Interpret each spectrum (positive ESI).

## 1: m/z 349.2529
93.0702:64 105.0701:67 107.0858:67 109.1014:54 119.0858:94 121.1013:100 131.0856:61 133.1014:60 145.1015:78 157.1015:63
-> Composition C25H33O+; not identified further. tR 327 s.
Ranked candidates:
- 9% CC(C=O)=CC=CC=C(C)C=CC=C(C)C=CC1C(C)=CC(O)CC1(C)C as [M+H-H2O]+
- 4% CC(C=O)=CC=CC=C(C)C=CC=C(C)C=CC1C(C)=CC=CC1(C)C as [M+H]+ (in silico)
- 3% CC(C)=CC=CC(C)=CC=CC(C)=CC=CC=C(C)C=CC=C(C)C=O as [M+H]+ (in silico)
- 84% not listed
Assigned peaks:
- 157.1015: C12H13+
- 145.1015: C11H13+
- 133.1014: C10H13+
- 131.0856: C10H11+
- 121.1013: C9H13+
- 119.0858: C9H11+
- 109.1014: C8H13+
- 107.0858: C8H11+
- 105.0701: C8H9+
- 93.0702: C7H9+

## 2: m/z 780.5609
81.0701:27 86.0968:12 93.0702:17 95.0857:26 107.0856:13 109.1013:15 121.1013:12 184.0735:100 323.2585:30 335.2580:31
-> Precursor ion composition C44H78NO10+; no structure assigned. tR 372 s.
Assigned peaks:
- 335.2580: C21H35O3+
- 323.2585: C20H35O3+
- 184.0735: C9H12O4+•
- 121.1013: C9H13+
- 109.1013: C8H13+
- 107.0856: C8H11+
- 95.0857: C7H11+
- 93.0702: C7H9+
- 86.0968: C5H12N+
- 81.0701: C6H9+

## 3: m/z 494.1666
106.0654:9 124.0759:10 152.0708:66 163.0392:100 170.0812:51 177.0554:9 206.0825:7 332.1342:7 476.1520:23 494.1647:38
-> Ion C23H28NO11+, likely [M+H]+ of C23H27NO11; structure open. tR 119 s.
Ranked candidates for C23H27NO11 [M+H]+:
- 13% Cc1ncc(COC2OC(COC(=O)C=Cc3ccc(O)c(O)c3)C(O)C(O)C2O)c(CO)c1O (in silico)
- 87% not listed
Assigned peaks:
- 494.1647: precursor
- 332.1342: C14H22NO8+
- 177.0554: C10H9O3+
- 170.0812: C8H12NO3+
- 163.0392: C9H7O3+
- 152.0708: C8H10NO2+
- 124.0759: C7H10NO+
- 106.0654: C7H8N+

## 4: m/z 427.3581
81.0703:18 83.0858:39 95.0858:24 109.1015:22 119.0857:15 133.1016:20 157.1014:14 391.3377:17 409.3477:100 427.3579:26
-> Composition C29H47O2+; not identified further. Class: Steroids and steroid derivatives. tR 333 s.
Assigned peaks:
- 427.3579: precursor
- 409.3477: C29H45O+ (H2O lost)
- 391.3377: C29H43+ (2 H2O lost)
- 157.1014: C12H13+
- 133.1016: C10H13+
- 119.0857: C9H11+
- 109.1015: C8H13+
- 95.0858: C7H11+
- 83.0858: C6H11+
- 81.0703: C6H9+

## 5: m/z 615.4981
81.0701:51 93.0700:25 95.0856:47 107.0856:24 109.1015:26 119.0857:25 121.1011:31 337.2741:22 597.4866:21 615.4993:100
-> Composition C39H67O5+; not identified further. Class: Glycerolipids. tR 381 s.
Assigned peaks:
- 615.4993: precursor
- 597.4866: C39H65O4+ (H2O lost)
- 337.2741: C21H37O3+
- 121.1011: C9H13+
- 119.0857: C9H11+
- 109.1015: C8H13+
- 107.0856: C8H11+
- 95.0856: C7H11+
- 93.0700: C7H9+
- 81.0701: C6H9+

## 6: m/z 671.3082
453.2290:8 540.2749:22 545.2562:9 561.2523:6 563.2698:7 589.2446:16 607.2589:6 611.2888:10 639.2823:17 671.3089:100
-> Ion C37H43N4O8+, likely [M+H]+ of C37H42N4O8; structure open. Class: Tetrapyrroles and derivatives. tR 332 s.
Ranked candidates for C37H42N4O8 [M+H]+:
- 10% CCC1c2cc3[nH]c(c(C(=O)C(=O)OC)c4nc(cc5[nH]c(cc(n2)C1C)c(C(C)=O)c5C)C(C)C4CCC(=O)OC)c(C(=O)OC)c3C
- 90% not listed
Assigned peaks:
- 671.3089: precursor
- 639.2823: C36H39N4O7+ (CH4O lost)
- 611.2888: C35H39N4O6+ (C2H4O2 lost)
- 589.2446: C35H33N4O5+ (C2H10O3 lost)
- 540.2749: C34H38NO5+

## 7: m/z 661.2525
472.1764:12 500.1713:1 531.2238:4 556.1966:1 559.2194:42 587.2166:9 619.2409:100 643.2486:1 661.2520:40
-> No annotation. tR 262 s.

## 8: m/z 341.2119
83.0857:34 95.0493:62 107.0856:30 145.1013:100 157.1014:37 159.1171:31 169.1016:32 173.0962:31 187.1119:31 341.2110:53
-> Composition C22H29O3+; not identified further. tR 284 s.
Assigned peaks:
- 341.2110: precursor
- 187.1119: C13H15O+
- 173.0962: C12H13O+
- 169.1016: C13H13+
- 159.1171: C12H15+
- 157.1014: C12H13+
- 145.1013: C11H13+
- 107.0856: C8H11+
- 95.0493: C6H7O+
- 83.0857: C6H11+

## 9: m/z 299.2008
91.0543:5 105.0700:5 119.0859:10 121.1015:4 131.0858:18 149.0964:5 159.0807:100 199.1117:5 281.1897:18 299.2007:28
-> Composition C20H27O2+; not identified further. tR 245 s.
Assigned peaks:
- 299.2007: precursor
- 281.1897: C20H25O+ (H2O lost)
- 199.1117: C14H15O+
- 159.0807: C11H11O+
- 149.0964: C10H13O+
- 131.0858: C10H11+
- 121.1015: C9H13+
- 119.0859: C9H11+
- 105.0700: C8H9+
- 91.0543: C7H7+

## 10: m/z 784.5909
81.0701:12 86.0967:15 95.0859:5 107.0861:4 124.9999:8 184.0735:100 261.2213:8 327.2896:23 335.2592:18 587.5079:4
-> Level 4: C44H82NO10+. tR 413 s.
Assigned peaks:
- 335.2592: C21H35O3+
- 327.2896: C20H39O3+
- 261.2213: C18H29O+
- 184.0735: C9H12O4+•
- 107.0861: C8H11+
- 95.0859: C7H11+
- 86.0967: C5H12N+
- 81.0701: C6H9+

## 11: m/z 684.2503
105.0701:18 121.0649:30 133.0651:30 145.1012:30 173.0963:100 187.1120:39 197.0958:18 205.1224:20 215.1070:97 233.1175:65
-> Tentative composition C31H42NO16+. tR 192 s.
Assigned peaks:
- 233.1175: C14H17O3+
- 215.1070: C14H15O2+
- 205.1224: C13H17O2+
- 197.0958: C14H13O+
- 187.1120: C13H15O+
- 173.0963: C12H13O+
- 145.1012: C11H13+
- 133.0651: C9H9O+
- 121.0649: C8H9O+
- 105.0701: C8H9+

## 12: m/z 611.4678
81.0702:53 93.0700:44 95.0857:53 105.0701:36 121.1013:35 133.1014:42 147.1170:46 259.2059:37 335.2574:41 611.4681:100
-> Level 3: related to DG 36:6, with -H2 (-2.0157 Da). Formula C39H62O5, [M+H]+. Most simply two fewer hydrogens (one more ring or double bond), position undetermined. The scaffold is a hypothesis. tR 344 s.
Assigned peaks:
- 611.4681: precursor
- 335.2574: C21H35O3+
- 259.2059: C18H27O+
- 147.1170: C11H15+
- 133.1014: C10H13+
- 121.1013: C9H13+
- 105.0701: C8H9+
- 95.0857: C7H11+
- 93.0700: C7H9+
- 81.0702: C6H9+

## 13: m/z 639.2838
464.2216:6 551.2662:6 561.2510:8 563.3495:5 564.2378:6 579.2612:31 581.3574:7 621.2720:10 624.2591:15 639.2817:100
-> Ion C36H39N4O7+, likely [M+H]+ of C36H38N4O7; structure open. Class: Tetrapyrroles and derivatives. tR 323 s.
Assigned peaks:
- 639.2817: precursor
- 624.2591: C35H36N4O7+•
- 621.2720: C36H37N4O6+ (H2O lost)
- 579.2612: C34H35N4O5+ (C2H4O2 lost)
- 564.2378: C35H34NO6+ (CH5N3O lost)
- 561.2510: C34H33N4O4+ (C2H6O3 lost)
- 551.2662: C33H35N4O4+ (C3H4O3 lost)
- 464.2216: C31H30NO3+

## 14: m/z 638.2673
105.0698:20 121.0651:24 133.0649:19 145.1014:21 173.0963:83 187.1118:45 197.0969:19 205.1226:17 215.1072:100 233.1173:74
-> Formula only (level 4): C27H40O16, [M+NH4]+. tR 170 s.
Assigned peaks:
- 233.1173: C14H17O3+
- 215.1072: C14H15O2+
- 205.1226: C13H17O2+
- 197.0969: C14H13O+
- 187.1118: C13H15O+
- 173.0963: C12H13O+
- 145.1014: C11H13+
- 133.0649: C9H9O+
- 121.0651: C8H9O+
- 105.0698: C8H9+

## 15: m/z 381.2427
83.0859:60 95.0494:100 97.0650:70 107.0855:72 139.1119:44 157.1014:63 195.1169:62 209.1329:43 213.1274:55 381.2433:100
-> Composition C25H33O3+; not identified further. tR 307 s.
Assigned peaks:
- 381.2433: precursor
- 213.1274: C15H17O+
- 209.1329: C16H17+
- 195.1169: C15H15+
- 157.1014: C12H13+
- 139.1119: C9H15O+
- 107.0855: C8H11+
- 97.0650: C6H9O+
- 95.0494: C6H7O+
- 83.0859: C6H11+

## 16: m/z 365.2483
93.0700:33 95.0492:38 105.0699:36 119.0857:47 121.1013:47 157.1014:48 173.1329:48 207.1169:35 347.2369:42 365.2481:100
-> Composition C25H33O2+; not identified further. tR 303 s.
Assigned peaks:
- 365.2481: precursor
- 347.2369: C25H31O+ (H2O lost)
- 207.1169: C16H15+
- 173.1329: C13H17+
- 157.1014: C12H13+
- 121.1013: C9H13+
- 119.0857: C9H11+
- 105.0699: C8H9+
- 95.0492: C6H7O+
- 93.0700: C7H9+

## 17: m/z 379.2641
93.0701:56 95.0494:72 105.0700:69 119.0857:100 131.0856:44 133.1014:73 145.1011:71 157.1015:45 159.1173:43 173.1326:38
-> Composition C26H35O2+; not identified further. tR 302 s.
Assigned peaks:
- 173.1326: C13H17+
- 159.1173: C12H15+
- 157.1015: C12H13+
- 145.1011: C11H13+
- 133.1014: C10H13+
- 131.0856: C10H11+
- 119.0857: C9H11+
- 105.0700: C8H9+
- 95.0494: C6H7O+
- 93.0701: C7H9+

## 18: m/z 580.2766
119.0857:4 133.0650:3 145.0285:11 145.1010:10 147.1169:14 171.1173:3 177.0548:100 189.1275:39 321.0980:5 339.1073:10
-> Ion C29H42NO11+, likely [M+NH4]+ of C29H38O11; structure open. Class: Prenol lipids. tR 191 s.
Assigned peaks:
- 339.1073: C16H19O8+
- 321.0980: C16H17O7+
- 189.1275: C13H17O+
- 177.0548: C10H9O3+
- 147.1169: C11H15+
- 145.1010: C11H13+
- 145.0285: C9H5O2+

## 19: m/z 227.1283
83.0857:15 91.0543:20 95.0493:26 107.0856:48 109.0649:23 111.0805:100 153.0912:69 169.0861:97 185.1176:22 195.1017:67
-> Composition C12H19O4+; not identified further. Class: Keto acids and derivatives. tR 171 s.
Assigned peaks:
- 195.1017: C11H15O3+ (CH4O lost)
- 185.1176: C10H17O3+ (C2H2O lost)
- 169.0861: C9H13O3+ (C3H6O lost)
- 153.0912: C9H13O2+ (C3H6O2 lost)
- 111.0805: C7H11O+
- 109.0649: C7H9O+
- 107.0856: C8H11+
- 95.0493: C6H7O+
- 91.0543: C7H7+
- 83.0857: C6H11+

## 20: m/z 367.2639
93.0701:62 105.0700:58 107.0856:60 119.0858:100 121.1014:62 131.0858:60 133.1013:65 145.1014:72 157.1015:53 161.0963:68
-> Composition C25H35O2+; not identified further. Class: Prenol lipids. tR 327 s.
Ranked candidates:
- 19% CC(C=O)=CC=CC=C(C)C=CC=C(C)C=CC1C(C)=CC(O)CC1(C)C as [M+H]+
- 8% CC(C=O)=CC=CC=C(C)C=CC=C(C)C=CC1(O)C(C)(C)CCCC1(C)O as [M+H-H2O]+
- 73% not listed
Assigned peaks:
- 161.0963: C11H13O+
- 157.1015: C12H13+
- 145.1014: C11H13+
- 133.1013: C10H13+
- 131.0858: C10H11+
- 121.1014: C9H13+
- 119.0858: C9H11+
- 107.0856: C8H11+
- 105.0700: C8H9+
- 93.0701: C7H9+

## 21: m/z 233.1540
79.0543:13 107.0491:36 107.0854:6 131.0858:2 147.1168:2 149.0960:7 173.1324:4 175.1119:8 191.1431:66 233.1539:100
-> Composition C15H21O2+; not identified further. tR 245 s.
Assigned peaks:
- 233.1539: precursor
- 191.1431: C13H19O+ (C2H2O lost)
- 175.1119: C12H15O+ (C3H6O lost)
- 173.1324: C13H17+ (C2H4O2 lost)
- 149.0960: C10H13O+ (C5H8O lost)
- 107.0854: C8H11+
- 107.0491: C7H7O+
- 79.0543: C6H7+

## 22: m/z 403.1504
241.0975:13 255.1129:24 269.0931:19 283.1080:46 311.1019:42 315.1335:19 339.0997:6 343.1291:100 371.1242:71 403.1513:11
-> Ion C20H23N2O7+, likely [M+H]+ of C20H22N2O7; structure open. tR 195 s.
Assigned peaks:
- 403.1513: precursor
- 371.1242: C19H19N2O6+ (CH4O lost)
- 343.1291: C18H19N2O5+ (C2H4O2 lost)
- 315.1335: C17H19N2O4+ (C3H4O3 lost)
- 311.1019: C17H15N2O4+ (C3H8O3 lost)
- 283.1080: C16H15N2O3+
- 269.0931: C15H13N2O3+
- 255.1129: C15H15N2O2+
- 241.0975: C14H13N2O2+

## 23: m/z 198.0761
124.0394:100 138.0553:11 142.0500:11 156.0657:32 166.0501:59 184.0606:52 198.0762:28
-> Composition C9H12NO4+; not identified further. tR 69 s.
Assigned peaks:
- 198.0762: precursor
- 184.0606: C8H10NO4+ (CH2 lost)
- 166.0501: C8H8NO3+ (CH4O lost)
- 156.0657: C7H10NO3+ (C2H2O lost)
- 142.0500: C6H8NO3+ (C3H4O lost)
- 138.0553: C7H8NO2+ (C2H4O2 lost)
- 124.0394: C6H6NO2+ (C3H6O2 lost)

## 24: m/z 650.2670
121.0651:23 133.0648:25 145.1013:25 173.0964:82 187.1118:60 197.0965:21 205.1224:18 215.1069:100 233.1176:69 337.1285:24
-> Formula C28H40O16 ([M+NH4]+), rings plus double bonds: 9. No structure assigned. tR 180 s.
Assigned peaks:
- 337.1285: C17H21O7+
- 233.1176: C14H17O3+
- 215.1069: C14H15O2+
- 205.1224: C13H17O2+
- 197.0965: C14H13O+
- 187.1118: C13H15O+
- 173.0964: C12H13O+
- 145.1013: C11H13+
- 133.0648: C9H9O+
- 121.0651: C8H9O+

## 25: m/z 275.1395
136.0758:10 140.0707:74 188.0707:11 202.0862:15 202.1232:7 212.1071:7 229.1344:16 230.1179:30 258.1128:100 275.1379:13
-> Composition C15H19N2O3+; not identified further. tR 219 s.
Assigned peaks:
- 275.1379: precursor
- 258.1128: C15H16NO3+ (NH3 lost)
- 230.1179: C14H16NO2+ (CH3NO lost)
- 229.1344: C14H17N2O+ (CH2O2 lost)
- 212.1071: C14H14NO+ (CH5NO2 lost)
- 202.1232: C13H16NO+ (C2H3NO2 lost)
- 202.0862: C12H12NO2+ (C3H7NO lost)
- 188.0707: C11H10NO2+ (C4H9NO lost)
- 140.0707: C7H10NO2+
- 136.0758: C8H10NO+

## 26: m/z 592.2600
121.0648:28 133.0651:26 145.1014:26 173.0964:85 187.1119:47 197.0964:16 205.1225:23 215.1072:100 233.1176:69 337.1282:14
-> Composition C26H42NO14+; not identified further. tR 189 s.
Assigned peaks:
- 337.1282: C17H21O7+
- 233.1176: C14H17O3+
- 215.1072: C14H15O2+
- 205.1225: C13H17O2+
- 197.0964: C14H13O+
- 187.1119: C13H15O+
- 173.0964: C12H13O+
- 145.1014: C11H13+
- 133.0651: C9H9O+
- 121.0648: C8H9O+

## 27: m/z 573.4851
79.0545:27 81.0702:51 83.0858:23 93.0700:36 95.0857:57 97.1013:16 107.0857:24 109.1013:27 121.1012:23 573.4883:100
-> Composition C35H66NaO4+; not identified further. Another ion of the same compound would help confirm this. tR 310 s.
Assigned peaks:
- 573.4883: precursor
- 121.1012: C9H13+
- 109.1013: C8H13+
- 107.0857: C8H11+
- 97.1013: C7H13+
- 95.0857: C7H11+
- 93.0700: C7H9+
- 83.0858: C6H11+
- 81.0702: C6H9+
- 79.0545: C6H7+

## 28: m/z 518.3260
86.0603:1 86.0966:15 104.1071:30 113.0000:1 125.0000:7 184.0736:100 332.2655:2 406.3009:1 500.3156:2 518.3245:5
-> Lipid: LPC 18:3 (C26H48NO7P, [M+H]+). tR 291 s.
Assigned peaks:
- 518.3245: precursor
- 184.0736: C5H15NO4P+
- 125.0000: C2H6O4P+
- 104.1071: C5H14NO+
- 86.0966: C5H12N+

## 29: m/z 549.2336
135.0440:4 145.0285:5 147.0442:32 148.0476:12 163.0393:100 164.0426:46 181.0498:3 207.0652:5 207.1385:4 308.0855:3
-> Ion C28H37O11+, likely [M+H]+ of C28H36O11; structure open. tR 173 s.
Ranked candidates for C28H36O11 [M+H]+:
- 30% CC1=CC(=O)CC(C)(C)C1(O)C=CC(C)OC1OC(COC(=O)C=Cc2ccc(O)c(O)c2)C(O)C(O)C1O
- 27% CC(=O)C=CC1=C(C)C(O)C(OC2OC(COC(=O)C=Cc3ccc(O)c(O)c3)C(O)C(O)C2O)CC1(C)C
- 43% not listed
Assigned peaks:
- 207.0652: C11H11O4+
- 163.0393: C9H7O3+
- 147.0442: C9H7O2+
- 145.0285: C9H5O2+
- 135.0440: C8H7O2+

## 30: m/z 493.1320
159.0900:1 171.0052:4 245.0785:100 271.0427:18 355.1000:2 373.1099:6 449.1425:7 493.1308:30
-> Ion C21H26NaO12+, likely [M+Na]+ of C21H26O12; structure open. tR 206 s.
Ranked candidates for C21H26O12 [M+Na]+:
- 14% CCCCOC(=O)c1ccccc1C(=O)OC1OC(COC(=O)CC(=O)O)C(O)C(O)C1O (in silico)
- 86% not listed
Assigned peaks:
- 493.1308: precursor
- 449.1425: C20H26NaO10+ (CO2 lost)
- 373.1099: C14H22NaO10+
- 271.0427: C9H12NaO8+
- 245.0785: C12H14NaO4+

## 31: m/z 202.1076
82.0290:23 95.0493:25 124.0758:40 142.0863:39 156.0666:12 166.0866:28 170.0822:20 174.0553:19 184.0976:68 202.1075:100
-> Composition C9H16NO4+; not identified further. tR 33 s.
Assigned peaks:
- 202.1075: precursor
- 184.0976: C9H14NO3+ (H2O lost)
- 170.0822: C8H12NO3+ (CH4O lost)
- 166.0866: C9H12NO2+ (2 H2O lost)
- 156.0666: C7H10NO3+ (C2H6O lost)
- 142.0863: C7H12NO2+ (C2H4O2 lost)
- 124.0758: C7H10NO+ (C2H6O3 lost)
- 95.0493: C6H7O+
- 82.0290: C4H4NO+

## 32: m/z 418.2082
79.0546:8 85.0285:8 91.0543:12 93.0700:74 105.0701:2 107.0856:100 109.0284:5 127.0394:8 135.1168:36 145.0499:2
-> Ion C19H32NO9+, likely [M+NH4]+ of C19H28O9; structure open. Class: Prenol lipids. tR 213 s.
Assigned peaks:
- 135.1168: C10H15+
- 127.0394: C6H7O3+
- 109.0284: C6H5O2+
- 107.0856: C8H11+
- 93.0700: C7H9+
- 91.0543: C7H7+
- 85.0285: C4H5O2+
- 79.0546: C6H7+

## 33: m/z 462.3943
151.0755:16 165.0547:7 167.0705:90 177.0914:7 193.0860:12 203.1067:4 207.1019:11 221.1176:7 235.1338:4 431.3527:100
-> Formula only (level 4): C29H51NO3, [M+H]+. tR 393 s.
Assigned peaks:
- 431.3527: C28H47O3+ (CH5N lost)
- 235.1338: C14H19O3+
- 221.1176: C13H17O3+
- 207.1019: C12H15O3+
- 193.0860: C11H13O3+
- 177.0914: C11H13O2+
- 167.0705: C9H11O3+
- 165.0547: C9H9O3+
- 151.0755: C9H11O2+

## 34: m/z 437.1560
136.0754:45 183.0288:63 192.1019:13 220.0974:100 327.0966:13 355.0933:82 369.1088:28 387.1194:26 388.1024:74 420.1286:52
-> Tentative composition C20H25N2O9+. tR 172 s.
Assigned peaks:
- 420.1286: C20H22NO9+ (NH3 lost)
- 388.1024: C19H18NO8+ (CH7NO lost)
- 387.1194: C19H19N2O7+ (CH6O2 lost)
- 369.1088: C19H17N2O6+ (CH8O3 lost)
- 355.0933: C18H15N2O6+ (C2H10O3 lost)
- 327.0966: C17H15N2O5+
- 220.0974: C12H14NO3+
- 192.1019: C11H14NO2+
- 183.0288: C8H7O5+
- 136.0754: C8H10NO+

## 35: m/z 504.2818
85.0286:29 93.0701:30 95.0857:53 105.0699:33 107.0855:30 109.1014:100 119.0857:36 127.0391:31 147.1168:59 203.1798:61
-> Ion C24H42NO10+, likely [M+NH4]+ of C24H38O10; structure open. Class: Prenol lipids. tR 224 s.
Assigned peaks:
- 203.1798: C15H23+
- 147.1168: C11H15+
- 127.0391: C6H7O3+
- 119.0857: C9H11+
- 109.1014: C8H13+
- 107.0855: C8H11+
- 105.0699: C8H9+
- 95.0857: C7H11+
- 93.0701: C7H9+
- 85.0286: C4H5O2+

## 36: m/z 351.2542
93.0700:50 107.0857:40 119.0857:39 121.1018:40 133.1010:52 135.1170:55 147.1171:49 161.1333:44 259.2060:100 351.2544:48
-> Composition C21H35O4+; not identified further. tR 288 s.
Assigned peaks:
- 351.2544: precursor
- 259.2060: C18H27O+ (C3H8O3 lost)
- 161.1333: C12H17+
- 147.1171: C11H15+
- 135.1170: C10H15+
- 133.1010: C10H13+
- 121.1018: C9H13+
- 119.0857: C9H11+
- 107.0857: C8H11+
- 93.0700: C7H9+

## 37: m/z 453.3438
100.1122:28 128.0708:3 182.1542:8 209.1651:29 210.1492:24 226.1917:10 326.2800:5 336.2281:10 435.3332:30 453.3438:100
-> Composition C24H45N4O4+; not identified further. Class: Lactams. tR 149 s.
Assigned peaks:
- 453.3438: precursor
- 435.3332: C24H43N4O3+ (H2O lost)
- 336.2281: C18H30N3O3+
- 326.2800: C18H36N3O2+
- 226.1917: C12H24N3O+
- 210.1492: C12H20NO2+
- 209.1651: C12H21N2O+
- 182.1542: C11H20NO+
- 128.0708: C6H10NO2+
- 100.1122: C6H14N+

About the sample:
Source: Cucumis melo (melon)
Instrument: Q Exactive
Time: 5 days
Treatment: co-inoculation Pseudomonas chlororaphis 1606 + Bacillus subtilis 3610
Material: leaves
Project: bacterized leaves
